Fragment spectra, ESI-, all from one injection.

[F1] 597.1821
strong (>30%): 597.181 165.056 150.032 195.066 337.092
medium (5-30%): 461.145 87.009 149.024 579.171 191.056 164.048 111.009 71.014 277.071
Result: The ion is C27H33O15-. Confidence 0.95. CE 27.5.
Peaks: m/z 597.181 C27H33O15- (precursor); m/z 195.066 C10H11O4-; m/z 191.056 C7H11O6-; m/z 165.056 C9H9O3-; m/z 164.048 C9H8O3-•; m/z 150.032 C8H6O3-•; m/z 149.024 C8H5O3-; m/z 111.009 C5H3O3-; m/z 87.009 C3H3O3-; m/z 71.014 C3H3O2-

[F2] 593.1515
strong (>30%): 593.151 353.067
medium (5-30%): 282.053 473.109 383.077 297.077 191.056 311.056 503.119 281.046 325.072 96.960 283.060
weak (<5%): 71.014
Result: [M-H]- of C27H30O15: Vicenin 2, O=c1cc(-c2ccc(O)cc2)oc2c(C3OC(CO)C(O)C(O)C3O)c(O)c(C3OC(CO)C(O)C(O)C3O)c(O)c12, or an isomer much like it. Confidence 0.94. CE 27.5.
Peaks: m/z 593.151 C27H29O15- (precursor); m/z 473.109 C23H21O11-; m/z 353.067 C19H13O7-; m/z 325.072 C18H13O6-; m/z 297.077 C17H13O5-; m/z 281.046 C16H9O5-; m/z 191.056 C7H11O6-; m/z 71.014 C3H3O2-
Possible structures for C27H30O15 [M-H]- (probability): Vicenin 2, O=c1cc(-c2ccc(O)cc2)oc2c(C3OC(CO)C(O)C(O)C3O)c(O)c(C3OC(CO)C(O)C(O)C3O)c(O)c12 (32%); O=c1c(-c2ccc(O)cc2)coc2c(C3OC(CO)C(O)C(O)C3O)c(O)c(C3OC(CO)C(O)C(O)C3O)c(O)c12 (5%); O=c1c(C2OC(CO)C(O)C(O)C2O)c(-c2ccc(O)cc2)oc2c(C3OC(CO)C(O)C(O)C3O)c(O)cc(O)c12 (4%); other (59%)

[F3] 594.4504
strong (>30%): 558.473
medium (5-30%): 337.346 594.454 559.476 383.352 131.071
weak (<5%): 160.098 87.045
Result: No annotation. CE 27.5.

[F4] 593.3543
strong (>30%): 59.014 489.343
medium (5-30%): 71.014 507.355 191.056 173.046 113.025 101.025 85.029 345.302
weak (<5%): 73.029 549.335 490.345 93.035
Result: The ion is C29H53O12-. Confidence 0.96. CE 27.5.
Peaks: m/z 507.355 C26H51O9- (C3H2O3 lost); m/z 489.343 C26H49O8-; m/z 345.302 C20H41O4-; m/z 191.056 C7H11O6-; m/z 173.046 C7H9O5-; m/z 113.025 C5H5O3-; m/z 101.025 C4H5O3-; m/z 85.029 C4H5O2-; m/z 73.029 C3H5O2-; m/z 71.014 C3H3O2-; m/z 59.014 C2H3O2-

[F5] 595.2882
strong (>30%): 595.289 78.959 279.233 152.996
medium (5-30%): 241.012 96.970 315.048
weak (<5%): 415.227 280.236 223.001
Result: Level 3: LPI 18:2 | C27H49O12P | [M-H]-. CE 27.5.
Peaks: m/z 595.289 C27H48O12P- (precursor); m/z 415.227 C21H36O6P-; m/z 241.012 C6H10O8P-; m/z 152.996 C3H6O5P-; m/z 96.970 H2O4P-; m/z 78.959 O3P-

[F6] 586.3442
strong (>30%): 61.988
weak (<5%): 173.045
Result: Not annotated. CE 27.5.

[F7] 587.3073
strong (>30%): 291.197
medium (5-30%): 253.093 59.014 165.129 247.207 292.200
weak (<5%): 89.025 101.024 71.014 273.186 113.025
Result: The ion is C29H47O12-. Likely class: Fatty Acyls. Confidence 0.95. CE 27.5.
Peaks: m/z 291.197 C18H27O3-; m/z 253.093 C9H17O8-; m/z 247.207 C17H27O-; m/z 165.129 C11H17O-; m/z 101.024 C4H5O3-; m/z 89.025 C3H5O3-; m/z 71.014 C3H3O2-; m/z 59.014 C2H3O2-
Possible structures for C27H44O10 [M+CH3COO]- (probability): CCC=CCC1C(=O)C=CC1CCCCCCCC(=O)OCC(O)COC1OC(CO)C(O)C(O)C1O (14%); other (86%)

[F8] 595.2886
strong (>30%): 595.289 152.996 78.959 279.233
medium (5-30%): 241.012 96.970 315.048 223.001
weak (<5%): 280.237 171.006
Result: LPI 18:2, C27H49O12P, [M-H]-; lysophosphatidylinositol by its class-specific fragments. CE 27.5.
Peaks: m/z 595.289 C27H48O12P- (precursor); m/z 241.012 C6H10O8P-; m/z 223.001 C6H8O7P-; m/z 152.996 C3H6O5P-; m/z 96.970 H2O4P-; m/z 78.959 O3P-

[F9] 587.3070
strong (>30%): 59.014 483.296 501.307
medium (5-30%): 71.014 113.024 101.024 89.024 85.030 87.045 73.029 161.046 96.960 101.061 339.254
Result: Likely formula C29H48O12 ([M-H]-, ion C29H47O12-). Confidence 0.96. CE 27.5.
Peaks: m/z 161.046 C6H9O5-; m/z 113.024 C5H5O3-; m/z 101.061 C5H9O2-; m/z 101.024 C4H5O3-; m/z 89.024 C3H5O3-; m/z 87.045 C4H7O2-; m/z 85.030 C4H5O2-; m/z 73.029 C3H5O2-; m/z 71.014 C3H3O2-; m/z 59.014 C2H3O2-

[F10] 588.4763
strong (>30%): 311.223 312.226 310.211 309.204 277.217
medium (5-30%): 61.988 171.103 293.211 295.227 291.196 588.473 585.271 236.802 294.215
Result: No annotation. CE 27.5.

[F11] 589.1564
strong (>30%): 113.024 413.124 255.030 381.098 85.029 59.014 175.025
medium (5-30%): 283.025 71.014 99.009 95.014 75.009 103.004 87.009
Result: Likely formula C28H30O14 ([M-H]-, ion C28H29O14-). Confidence 0.94. CE 27.5.
Peaks: m/z 175.025 C6H7O6-; m/z 113.024 C5H5O3-; m/z 103.004 C3H3O4-; m/z 99.009 C4H3O3-; m/z 95.014 C5H3O2-; m/z 87.009 C3H3O3-; m/z 85.029 C4H5O2-; m/z 75.009 C2H3O3-; m/z 71.014 C3H3O2-; m/z 59.014 C2H3O2-

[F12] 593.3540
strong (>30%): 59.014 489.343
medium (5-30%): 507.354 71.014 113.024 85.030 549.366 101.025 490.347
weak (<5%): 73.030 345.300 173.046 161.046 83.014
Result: Likely formula C29H54O12 ([M-H]-, ion C29H53O12-). Confidence 0.96. CE 27.5.
Peaks: m/z 549.366 C28H53O10- (CO2 lost); m/z 173.046 C7H9O5-; m/z 113.024 C5H5O3-; m/z 101.025 C4H5O3-; m/z 85.030 C4H5O2-; m/z 73.030 C3H5O2-; m/z 71.014 C3H3O2-; m/z 59.014 C2H3O2-

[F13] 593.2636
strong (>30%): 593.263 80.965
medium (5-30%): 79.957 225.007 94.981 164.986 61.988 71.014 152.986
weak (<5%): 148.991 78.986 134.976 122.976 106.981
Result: The ion is C27H45O12S-. Confidence 0.97. CE 27.5.
Peaks: m/z 593.263 C27H45O12S- (precursor); m/z 225.007 C6H9O7S-; m/z 164.986 C4H5O5S-; m/z 152.986 C3H5O5S-; m/z 148.991 C4H5O4S-; m/z 134.976 C3H3O4S-; m/z 122.976 C2H3O4S-; m/z 106.981 C2H3O3S-; m/z 94.981 CH3O3S-; m/z 80.965 HO3S-; m/z 78.986 CH3O2S-; m/z 71.014 C3H3O2-

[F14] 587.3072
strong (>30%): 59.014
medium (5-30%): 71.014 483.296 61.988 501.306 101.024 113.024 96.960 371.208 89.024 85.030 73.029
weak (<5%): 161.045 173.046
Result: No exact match. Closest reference: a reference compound, C=C1C(OC2OC(CO)C(O)C(O)C2O)CC2C(C)(C)C(O)CCC2(C)C1CCC(C)=CCOC(=O)CC(=O)O ([M-H]- 569.2967), shifted by +18.0106 (+H2O). That gives C29H47O12-. Likely change: water added: a hydrated form, or a less dehydrated ion of the same compound. The link is tentative. CE 27.5.
Peaks: m/z 161.045 C6H9O5-; m/z 113.024 C5H5O3-; m/z 101.024 C4H5O3-; m/z 89.024 C3H5O3-; m/z 85.030 C4H5O2-; m/z 73.029 C3H5O2-; m/z 71.014 C3H3O2-; m/z 59.014 C2H3O2-

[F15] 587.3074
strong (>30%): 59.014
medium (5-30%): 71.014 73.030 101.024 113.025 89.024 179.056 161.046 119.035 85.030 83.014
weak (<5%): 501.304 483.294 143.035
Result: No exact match. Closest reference: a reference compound, C=C1C(OC2OC(CO)C(O)C(O)C2O)CC2C(C)(C)C(O)CCC2(C)C1CCC(C)=CCOC(=O)CC(=O)O ([M-H]- 569.2967), shifted by +18.0106 (+H2O). Ion formula C29H47O12-. Suggests water added: a hydrated form, or a less dehydrated ion of the same compound. CE 27.5.
Peaks: m/z 179.056 C6H11O6-; m/z 161.046 C6H9O5-; m/z 143.035 C6H7O4-; m/z 119.035 C4H7O4-; m/z 113.025 C5H5O3-; m/z 101.024 C4H5O3-; m/z 89.024 C3H5O3-; m/z 85.030 C4H5O2-; m/z 83.014 C4H3O2-; m/z 73.030 C3H5O2-; m/z 71.014 C3H3O2-; m/z 59.014 C2H3O2-

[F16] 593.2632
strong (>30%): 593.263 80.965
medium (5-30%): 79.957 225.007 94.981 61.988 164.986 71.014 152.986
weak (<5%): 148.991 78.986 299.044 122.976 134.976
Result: The ion is C27H45O12S-. Confidence 0.97. CE 27.5.
Peaks: m/z 593.263 C27H45O12S- (precursor); m/z 225.007 C6H9O7S-; m/z 164.986 C4H5O5S-; m/z 152.986 C3H5O5S-; m/z 148.991 C4H5O4S-; m/z 134.976 C3H3O4S-; m/z 122.976 C2H3O4S-; m/z 94.981 CH3O3S-; m/z 80.965 HO3S-; m/z 78.986 CH3O2S-; m/z 71.014 C3H3O2-

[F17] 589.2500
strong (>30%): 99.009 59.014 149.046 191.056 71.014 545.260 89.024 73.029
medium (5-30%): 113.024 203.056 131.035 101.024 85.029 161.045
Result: Likely formula C27H42O14 ([M-H]-, ion C27H41O14-). Confidence 0.96. CE 27.5.
Peaks: m/z 203.056 C8H11O6-; m/z 191.056 C7H11O6-; m/z 161.045 C6H9O5-; m/z 149.046 C5H9O5-; m/z 131.035 C5H7O4-; m/z 113.024 C5H5O3-; m/z 101.024 C4H5O3-; m/z 99.009 C4H3O3-; m/z 89.024 C3H5O3-; m/z 85.029 C4H5O2-; m/z 73.029 C3H5O2-; m/z 71.014 C3H3O2-; m/z 59.014 C2H3O2-

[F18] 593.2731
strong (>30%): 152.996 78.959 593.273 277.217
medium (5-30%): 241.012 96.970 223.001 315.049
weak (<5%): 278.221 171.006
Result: [M-H]- of LPI 18:3, C27H47O12P (rule-based lipid annotation). Double-bond position and branching are not determined. CE 27.5.
Peaks: m/z 593.273 C27H46O12P- (precursor); m/z 315.049 C9H16O10P-; m/z 241.012 C6H10O8P-; m/z 223.001 C6H8O7P-; m/z 152.996 C3H6O5P-; m/z 96.970 H2O4P-; m/z 78.959 O3P-

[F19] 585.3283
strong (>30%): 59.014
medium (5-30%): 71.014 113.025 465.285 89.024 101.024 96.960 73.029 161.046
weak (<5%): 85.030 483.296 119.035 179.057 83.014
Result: The ion is C30H49O11-. Confidence 0.98. CE 27.5.
Peaks: m/z 161.046 C6H9O5-; m/z 113.025 C5H5O3-; m/z 101.024 C4H5O3-; m/z 89.024 C3H5O3-; m/z 85.030 C4H5O2-; m/z 73.029 C3H5O2-; m/z 71.014 C3H3O2-; m/z 59.014 C2H3O2-

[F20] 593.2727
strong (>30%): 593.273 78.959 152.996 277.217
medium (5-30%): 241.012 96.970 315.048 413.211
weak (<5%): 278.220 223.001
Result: Level 3: LPI 18:3 | C27H47O12P | [M-H]-. CE 27.5.
Peaks: m/z 593.273 C27H46O12P- (precursor); m/z 413.211 C21H34O6P-; m/z 241.012 C6H10O8P-; m/z 152.996 C3H6O5P-; m/z 96.970 H2O4P-; m/z 78.959 O3P-

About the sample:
Study organism: Broussonetia papyrifera
Acquired on: Q Exactive
Title: Reference metabolome of Broussonetia papyrifera, several tissues, redundant spectra removed
